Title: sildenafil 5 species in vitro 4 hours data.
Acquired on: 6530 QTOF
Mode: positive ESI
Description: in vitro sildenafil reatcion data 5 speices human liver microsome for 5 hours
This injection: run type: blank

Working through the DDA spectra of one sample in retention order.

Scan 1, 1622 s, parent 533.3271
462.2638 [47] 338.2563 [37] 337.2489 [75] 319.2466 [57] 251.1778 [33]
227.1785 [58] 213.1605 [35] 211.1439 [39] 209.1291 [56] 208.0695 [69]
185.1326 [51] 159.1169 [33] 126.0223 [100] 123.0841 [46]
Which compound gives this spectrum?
Taurocholic acid, CC(CCC(=O)NCCS(=O)(=O)O)C1CCC2C3C(O)CC4CC(O)CCC4(C)C3CC(O)C12C or a close isomer (C26H45NO7S, [M+NH4]+). Class: Steroids and steroid derivatives.
Candidates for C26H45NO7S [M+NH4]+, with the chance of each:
Taurocholic acid, CC(CCC(=O)NCCS(=O)(=O)O)C1CCC2C3C(O)CC4CC(O)CCC4(C)C3CC(O)C12C (45%)
CC(CCC(=O)NCCS(=O)(=O)O)C1CCC2C3(O)CCC4CC(O)CCC4(C)C3CC(O)C12C (11%)
CC(CCC(=O)NCCS(=O)(=O)O)C1CCC2(O)C3C(O)CC4CC(O)CCC4(C)C3CCC12C (5%)
CC(CCC(=O)NCCS(=O)(=O)O)C1CCC2C3CC(O)C4CC(O)CCC4(C)C3CC(O)C12C (3%)
something else (36%)
Peaks:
337.2489: C19H33N2O3+
319.2466: C21H35S+
213.1605: C11H21N2O2+
209.1291: C11H17N2O2+
185.1326: C14H17+
159.1169: C12H15+
126.0223: C2H8NO3S+

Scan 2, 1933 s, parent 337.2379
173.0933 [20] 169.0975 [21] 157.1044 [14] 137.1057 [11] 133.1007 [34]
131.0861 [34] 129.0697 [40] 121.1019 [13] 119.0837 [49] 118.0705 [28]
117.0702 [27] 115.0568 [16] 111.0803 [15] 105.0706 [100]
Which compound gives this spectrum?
Ion formula C20H33O4+; adduct and structure open.
Candidates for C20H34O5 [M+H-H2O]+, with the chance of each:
13,14-dihydro-15-keto Prostaglandin D1, CCCCCC(=O)CCC1C(=O)CC(O)C1CCCCCCC(=O)O (10%)
something else (90%)
Peaks:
131.0861: C10H11+
129.0697: C10H9+
121.1019: C9H13+
117.0702: C9H9+
111.0803: C7H11O+
105.0706: C8H9+
